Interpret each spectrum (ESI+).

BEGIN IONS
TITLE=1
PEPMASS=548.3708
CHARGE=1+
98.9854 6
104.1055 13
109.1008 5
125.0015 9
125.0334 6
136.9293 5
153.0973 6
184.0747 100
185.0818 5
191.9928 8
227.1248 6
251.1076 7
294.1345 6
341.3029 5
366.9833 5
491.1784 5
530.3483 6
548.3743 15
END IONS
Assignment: Level 3: LPC 20:2 | C28H54NO7P | [M+H]+. RT = 425 s.
Peaks: m/z 98.9854 H4O4P+; m/z 104.1055 C5H14NO+; m/z 109.1008 C8H13+; m/z 185.0818 C9H13O4+; m/z 251.1076 C17H15O2+; m/z 341.3029 C21H41O3+; m/z 548.3743 C28H55NO7P+ (precursor)

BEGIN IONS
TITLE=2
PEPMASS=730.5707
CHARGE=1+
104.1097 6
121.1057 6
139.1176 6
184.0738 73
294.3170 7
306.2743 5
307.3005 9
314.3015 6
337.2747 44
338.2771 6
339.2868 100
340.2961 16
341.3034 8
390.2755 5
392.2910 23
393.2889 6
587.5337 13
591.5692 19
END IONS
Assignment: The ion is C41H81NO7P+. (p = 1.00). RT = 403 s.
Peaks: m/z 294.3170 C20H40N+; m/z 307.3005 C21H39O+; m/z 337.2747 C21H37O3+; m/z 339.2868 C21H39O3+; m/z 341.3034 C21H41O3+; m/z 591.5692 C39H75O3+

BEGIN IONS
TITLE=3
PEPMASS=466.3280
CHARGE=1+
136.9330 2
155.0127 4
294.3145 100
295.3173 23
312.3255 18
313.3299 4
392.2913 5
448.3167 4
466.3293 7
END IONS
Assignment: Ion C23H49NO6P+, likely [M+H]+ of C23H48NO6P; structure open. (p = 0.98). RT = 453 s.
Possible structures for C23H48NO6P [M+H]+ (probability): CCCCCCCCC=CCCCCCCCCNCCOP(=O)(O)OCC(O)CO (in silico) (9%); not listed (91%)
Peaks: m/z 294.3145 C20H40N+; m/z 312.3255 C20H42NO+; m/z 392.2913 C20H43NO4P+ (loss of C3H6O2); m/z 448.3167 C23H47NO5P+ (loss of H2O); m/z 466.3293 C23H49NO6P+ (precursor)

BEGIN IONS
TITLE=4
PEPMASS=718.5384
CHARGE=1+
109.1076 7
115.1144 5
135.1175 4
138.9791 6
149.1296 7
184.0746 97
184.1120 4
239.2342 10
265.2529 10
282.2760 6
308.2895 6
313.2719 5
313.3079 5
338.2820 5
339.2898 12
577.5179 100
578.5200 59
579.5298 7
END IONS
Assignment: The ion is C39H77NO8P+. Likely class: Glycerophospholipids. (p = 1.00). RT = 445 s.
Peaks: m/z 138.9791 C2H4O5P+; m/z 184.1120 C13H14N+; m/z 239.2342 C16H31O+; m/z 265.2529 C18H33O+; m/z 282.2760 C18H36NO+; m/z 313.2719 C19H37O3+; m/z 313.3079 C20H41O2+; m/z 339.2898 C21H39O3+; m/z 577.5179 C37H69O4+

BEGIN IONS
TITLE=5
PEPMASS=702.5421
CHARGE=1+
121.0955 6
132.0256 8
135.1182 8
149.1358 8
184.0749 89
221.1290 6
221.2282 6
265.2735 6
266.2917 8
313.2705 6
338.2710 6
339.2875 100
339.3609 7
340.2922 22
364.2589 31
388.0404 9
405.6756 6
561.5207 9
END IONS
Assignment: The ion is C39H77NO7P+. Likely class: Glycerophospholipids. (p = 1.00). RT = 393 s.
Peaks: m/z 221.1290 C10H22O3P+; m/z 313.2705 C19H37O3+; m/z 338.2710 C20H36NO3+; m/z 339.2875 C21H39O3+; m/z 339.3609 C23H47O+; m/z 364.2589 C18H39NO4P+; m/z 561.5207 C37H69O3+

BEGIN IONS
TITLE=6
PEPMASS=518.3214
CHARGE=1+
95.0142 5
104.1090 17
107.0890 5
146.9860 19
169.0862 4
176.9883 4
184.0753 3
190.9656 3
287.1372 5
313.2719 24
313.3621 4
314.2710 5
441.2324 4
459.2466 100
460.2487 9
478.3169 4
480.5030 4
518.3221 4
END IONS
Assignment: Lipid LPC 16:0 (C24H50NO7P, [M+Na]+); chains and positions are not fixed. (p = 0.92). RT = 403 s.
Peaks: m/z 169.0862 C9H13O3+; m/z 287.1372 C12H25NaO4P+; m/z 313.2719 C19H37O3+; m/z 314.2710 C18H36NO3+; m/z 459.2466 C21H41NaO7P+ (loss of C3H9N); m/z 518.3221 C24H50NNaO7P+ (precursor)

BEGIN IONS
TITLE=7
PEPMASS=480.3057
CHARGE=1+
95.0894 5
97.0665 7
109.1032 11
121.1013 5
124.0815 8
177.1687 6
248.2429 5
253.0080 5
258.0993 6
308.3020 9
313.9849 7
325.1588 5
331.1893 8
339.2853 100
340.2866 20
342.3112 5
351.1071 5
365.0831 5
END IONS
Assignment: Level 3: LPE 18:1 | C23H46NO7P | [M+H]+. Double-bond position and branching are not determined. RT = 393 s.
Peaks: m/z 121.1013 C9H13+; m/z 339.2853 C21H39O3+

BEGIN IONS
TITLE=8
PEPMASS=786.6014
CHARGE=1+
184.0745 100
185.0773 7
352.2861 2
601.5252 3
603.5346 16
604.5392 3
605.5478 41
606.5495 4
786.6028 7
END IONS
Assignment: Lipid: PC 36:2 (C44H84NO8P, [M+H]+). RT = 438 s.
Peaks: m/z 603.5346 C39H71O4+; m/z 605.5478 C39H73O4+; m/z 786.6028 C44H85NO8P+ (precursor)

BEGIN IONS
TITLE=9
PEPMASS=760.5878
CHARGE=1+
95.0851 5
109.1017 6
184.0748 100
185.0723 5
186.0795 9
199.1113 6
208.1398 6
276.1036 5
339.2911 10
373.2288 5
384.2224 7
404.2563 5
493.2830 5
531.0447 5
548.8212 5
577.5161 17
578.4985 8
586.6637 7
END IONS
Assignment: [M+H]+ of PC 34:1, C42H82NO8P (rule-based lipid annotation). RT = 354 s.
Peaks: m/z 95.0851 C7H11+; m/z 109.1017 C8H13+; m/z 199.1113 C14H15O+; m/z 577.5161 C37H69O4+

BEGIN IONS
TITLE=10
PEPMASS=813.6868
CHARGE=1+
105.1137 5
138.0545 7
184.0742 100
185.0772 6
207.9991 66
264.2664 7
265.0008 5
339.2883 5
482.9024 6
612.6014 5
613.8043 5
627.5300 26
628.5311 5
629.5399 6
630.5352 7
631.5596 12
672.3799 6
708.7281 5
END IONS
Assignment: SM 42:2;O2, C47H93N2O6P, [M+H]+; sphingomyelin by its class-specific fragments. Sum composition; the individual chains are not resolved. RT = 378 s.
Peaks: m/z 138.0545 C7H8NO2+; m/z 207.9991 C5H7NO6P+; m/z 264.2664 C18H34N+; m/z 612.6014 C42H78NO+

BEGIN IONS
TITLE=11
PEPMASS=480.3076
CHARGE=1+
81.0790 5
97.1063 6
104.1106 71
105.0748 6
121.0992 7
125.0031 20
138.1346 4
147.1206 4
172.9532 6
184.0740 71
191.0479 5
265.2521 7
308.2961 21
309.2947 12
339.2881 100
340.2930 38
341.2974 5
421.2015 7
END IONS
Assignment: The ion is C23H47NO7P+. Likely class: Glycerophospholipids. (p = 1.00). RT = 413 s.
Peaks: m/z 265.2521 C18H33O+; m/z 308.2961 C20H38NO+; m/z 339.2881 C21H39O3+

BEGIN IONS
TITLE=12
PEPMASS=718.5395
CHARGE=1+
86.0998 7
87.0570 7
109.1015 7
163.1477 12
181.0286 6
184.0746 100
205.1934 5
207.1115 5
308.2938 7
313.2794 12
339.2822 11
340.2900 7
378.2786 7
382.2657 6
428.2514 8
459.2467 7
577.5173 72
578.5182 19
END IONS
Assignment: The ion is C39H77NO8P+. (p = 0.98). RT = 413 s.
Peaks: m/z 109.1015 C8H13+; m/z 163.1477 C12H19+; m/z 205.1934 C15H25+; m/z 308.2938 C20H38NO+; m/z 577.5173 C37H69O4+

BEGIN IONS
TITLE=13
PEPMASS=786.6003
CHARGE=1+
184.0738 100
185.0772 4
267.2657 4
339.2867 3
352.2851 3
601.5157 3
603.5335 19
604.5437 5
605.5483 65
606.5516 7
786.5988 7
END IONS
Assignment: [M+H]+ of PC 36:2, C44H84NO8P (rule-based lipid annotation). Only the total of carbons and double bonds is known. RT = 407 s.
Peaks: m/z 603.5335 C39H71O4+; m/z 605.5483 C39H73O4+; m/z 786.5988 C44H85NO8P+ (precursor)

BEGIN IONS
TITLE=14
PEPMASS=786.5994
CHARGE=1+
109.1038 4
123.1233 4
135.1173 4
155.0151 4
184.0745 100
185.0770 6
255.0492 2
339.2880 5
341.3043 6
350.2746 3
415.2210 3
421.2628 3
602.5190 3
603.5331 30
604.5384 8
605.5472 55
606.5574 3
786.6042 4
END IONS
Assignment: Level 3: PC 36:2 | C44H84NO8P | [M+H]+. Only the total of carbons and double bonds is known. RT = 386 s.
Peaks: m/z 339.2880 C21H39O3+; m/z 341.3043 C21H41O3+; m/z 603.5331 C39H71O4+; m/z 605.5472 C39H73O4+; m/z 786.6042 C44H85NO8P+ (precursor)

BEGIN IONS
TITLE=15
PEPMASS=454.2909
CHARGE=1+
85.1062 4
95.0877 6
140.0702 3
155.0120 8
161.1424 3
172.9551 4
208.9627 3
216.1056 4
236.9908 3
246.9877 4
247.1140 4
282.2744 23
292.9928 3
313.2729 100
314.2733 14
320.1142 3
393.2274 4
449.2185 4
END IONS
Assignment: Level 3: LPE 16:0 | C21H44NO7P | [M+H]+. RT = 401 s.
Peaks: m/z 313.2729 C19H37O3+

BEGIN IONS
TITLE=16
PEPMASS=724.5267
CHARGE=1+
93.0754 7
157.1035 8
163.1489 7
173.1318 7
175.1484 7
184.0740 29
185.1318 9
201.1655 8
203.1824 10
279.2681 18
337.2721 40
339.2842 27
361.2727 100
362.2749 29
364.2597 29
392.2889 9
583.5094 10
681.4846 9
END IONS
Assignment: The ion is C41H75NO7P+. Likely class: Glycerophospholipids. (p = 0.98). RT = 438 s.
Peaks: m/z 163.1489 C12H19+; m/z 173.1318 C13H17+; m/z 175.1484 C13H19+; m/z 185.1318 C14H17+; m/z 279.2681 C19H35O+; m/z 337.2721 C21H37O3+; m/z 361.2727 C23H37O3+; m/z 392.2889 C20H43NO4P+; m/z 583.5094 C39H67O3+; m/z 681.4846 C39H70O7P+ (loss of C2H5N)

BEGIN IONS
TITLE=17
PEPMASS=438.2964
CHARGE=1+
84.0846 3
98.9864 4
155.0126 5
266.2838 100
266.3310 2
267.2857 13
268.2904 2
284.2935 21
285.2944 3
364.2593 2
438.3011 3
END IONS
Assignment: C21H44NO6P, seen as [M+H]+: LPE O-16:1. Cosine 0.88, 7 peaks. RT = 414 s.
Peaks: m/z 266.2838 C18H36N+; m/z 284.2935 C18H38NO+; m/z 364.2593 C18H39NO4P+ (loss of C3H6O2); m/z 438.3011 C21H45NO6P+ (precursor)

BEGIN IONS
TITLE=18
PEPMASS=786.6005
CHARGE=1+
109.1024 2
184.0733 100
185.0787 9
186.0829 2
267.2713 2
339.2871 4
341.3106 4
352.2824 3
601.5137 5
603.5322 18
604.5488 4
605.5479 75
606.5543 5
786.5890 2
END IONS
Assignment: [M+H]+ of PC 36:2, C44H84NO8P (rule-based lipid annotation). RT = 390 s.
Peaks: m/z 601.5137 C39H69O4+; m/z 603.5322 C39H71O4+; m/z 605.5479 C39H73O4+

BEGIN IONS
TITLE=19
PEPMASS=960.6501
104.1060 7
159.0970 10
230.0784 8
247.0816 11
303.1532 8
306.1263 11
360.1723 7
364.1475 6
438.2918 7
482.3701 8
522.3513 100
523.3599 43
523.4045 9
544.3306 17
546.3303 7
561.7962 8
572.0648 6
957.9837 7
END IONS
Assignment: Not annotated. RT = 414 s

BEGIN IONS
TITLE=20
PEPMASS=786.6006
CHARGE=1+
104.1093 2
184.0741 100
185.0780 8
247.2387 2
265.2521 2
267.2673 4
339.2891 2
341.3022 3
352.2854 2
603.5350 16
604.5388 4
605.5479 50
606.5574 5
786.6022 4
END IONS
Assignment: PC 36:2, C44H84NO8P, [M+H]+; phosphatidylcholine by its class-specific fragments. RT = 398 s.
Peaks: m/z 267.2673 C18H35O+; m/z 603.5350 C39H71O4+; m/z 605.5479 C39H73O4+; m/z 786.6022 C44H85NO8P+ (precursor)

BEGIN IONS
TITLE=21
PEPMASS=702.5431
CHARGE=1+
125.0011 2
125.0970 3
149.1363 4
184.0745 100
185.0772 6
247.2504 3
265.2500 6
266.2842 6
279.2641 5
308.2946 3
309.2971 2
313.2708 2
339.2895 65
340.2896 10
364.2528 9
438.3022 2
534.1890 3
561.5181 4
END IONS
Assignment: The ion is C39H77NO7P+. Likely class: Glycerophospholipids. (p = 1.00). RT = 438 s.
Peaks: m/z 265.2500 C18H33O+; m/z 266.2842 C18H36N+; m/z 339.2895 C21H39O3+

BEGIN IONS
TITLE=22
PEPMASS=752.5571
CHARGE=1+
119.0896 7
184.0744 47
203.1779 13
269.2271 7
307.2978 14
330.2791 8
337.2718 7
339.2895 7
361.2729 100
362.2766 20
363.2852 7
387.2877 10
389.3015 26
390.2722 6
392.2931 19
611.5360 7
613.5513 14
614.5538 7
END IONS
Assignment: The ion is C43H79NO7P+. (p = 0.99). RT = 452 s.
Peaks: m/z 203.1779 C15H23+; m/z 269.2271 C20H29+; m/z 307.2978 C21H39O+; m/z 330.2791 C22H36NO+; m/z 337.2718 C21H37O3+; m/z 339.2895 C21H39O3+; m/z 361.2729 C23H37O3+; m/z 363.2852 C23H39O3+; m/z 387.2877 C25H39O3+; m/z 389.3015 C25H41O3+; m/z 390.2722 C20H41NO4P+; m/z 611.5360 C41H71O3+

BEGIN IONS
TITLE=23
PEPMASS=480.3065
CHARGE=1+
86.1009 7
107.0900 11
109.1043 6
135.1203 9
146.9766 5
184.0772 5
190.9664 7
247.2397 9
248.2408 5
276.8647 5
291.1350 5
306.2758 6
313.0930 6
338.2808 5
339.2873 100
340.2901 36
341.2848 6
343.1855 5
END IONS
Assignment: The ion is C23H47NO7P+. (p = 0.99). RT = 392 s.
Peaks: m/z 247.2397 C18H31+; m/z 291.1350 C13H24O5P+; m/z 306.2758 C20H36NO+; m/z 338.2808 C17H41NO3P+; m/z 339.2873 C21H39O3+; m/z 343.1855 C14H32O7P+

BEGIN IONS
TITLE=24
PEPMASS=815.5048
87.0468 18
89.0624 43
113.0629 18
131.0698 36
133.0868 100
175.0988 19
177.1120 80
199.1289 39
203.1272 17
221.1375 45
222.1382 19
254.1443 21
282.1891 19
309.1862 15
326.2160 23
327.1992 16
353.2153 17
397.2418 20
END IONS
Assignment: Unassigned. RT = 285 s

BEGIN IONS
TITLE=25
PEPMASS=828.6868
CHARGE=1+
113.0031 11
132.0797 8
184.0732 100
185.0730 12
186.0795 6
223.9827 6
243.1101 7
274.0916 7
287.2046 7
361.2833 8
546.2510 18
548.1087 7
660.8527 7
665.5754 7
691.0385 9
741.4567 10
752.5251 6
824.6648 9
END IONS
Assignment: [M+H]+ of PC O-40:2, C48H94NO7P (rule-based lipid annotation). RT = 402 s.
Peaks: m/z 132.0797 C9H10N+; m/z 361.2833 C20H42O3P+

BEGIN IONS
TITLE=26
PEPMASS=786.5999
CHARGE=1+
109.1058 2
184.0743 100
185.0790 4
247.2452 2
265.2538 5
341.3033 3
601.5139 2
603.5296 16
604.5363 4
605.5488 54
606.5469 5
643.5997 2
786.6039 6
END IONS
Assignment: Lipid: PC 36:2 (C44H84NO8P, [M+H]+). RT = 408 s.
Peaks: m/z 265.2538 C18H33O+; m/z 605.5488 C39H73O4+; m/z 606.5469 C38H72NO4+; m/z 786.6039 C44H85NO8P+ (precursor)

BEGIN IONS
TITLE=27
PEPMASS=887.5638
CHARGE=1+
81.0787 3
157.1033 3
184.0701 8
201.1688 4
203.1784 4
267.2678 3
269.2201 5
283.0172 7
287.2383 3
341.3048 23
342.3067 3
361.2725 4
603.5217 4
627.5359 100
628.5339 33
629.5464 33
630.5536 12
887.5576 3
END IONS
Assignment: Ion C47H84O13P+, likely [M+H]+ of C47H83O13P; structure open. Likely class: Glycerophospholipids. (p = 0.95). RT = 442 s.
Peaks: m/z 203.1784 C15H23+; m/z 283.0172 C15H8O4P+; m/z 341.3048 C21H41O3+; m/z 627.5359 C41H71O4+; m/z 629.5464 C41H73O4+; m/z 887.5576 C47H84O13P+ (precursor)

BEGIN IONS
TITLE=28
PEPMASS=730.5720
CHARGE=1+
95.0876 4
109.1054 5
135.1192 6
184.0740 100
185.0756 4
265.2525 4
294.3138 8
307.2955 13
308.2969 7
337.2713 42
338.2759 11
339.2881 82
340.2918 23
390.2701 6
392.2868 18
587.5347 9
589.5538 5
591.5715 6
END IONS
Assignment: The ion is C41H81NO7P+. (p = 1.00). RT = 467 s.
Peaks: m/z 265.2525 C18H33O+; m/z 294.3138 C20H40N+; m/z 337.2713 C21H37O3+; m/z 339.2881 C21H39O3+; m/z 589.5538 C39H73O3+; m/z 591.5715 C39H75O3+

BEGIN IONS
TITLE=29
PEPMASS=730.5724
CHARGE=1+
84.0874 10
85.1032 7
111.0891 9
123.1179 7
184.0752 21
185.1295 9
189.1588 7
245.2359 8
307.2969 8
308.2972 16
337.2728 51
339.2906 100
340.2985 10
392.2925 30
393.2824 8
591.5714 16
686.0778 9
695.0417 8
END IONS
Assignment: The ion is C41H81NO7P+. (p = 0.98). RT = 382 s.
Peaks: m/z 123.1179 C9H15+; m/z 307.2969 C21H39O+; m/z 337.2728 C21H37O3+; m/z 339.2906 C21H39O3+; m/z 340.2985 C24H38N+; m/z 591.5714 C39H75O3+

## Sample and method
Sample origin: Homo sapiens
Acquired on: maXis
This injection: material: sputum; method: Bruker maXis Impact II, C18 reversed-phase LC-MS/MS; clinical group: cystic fibrosis; extract: ethyl acetate and methanol
Project: Longitudinal CF Sputum Samples
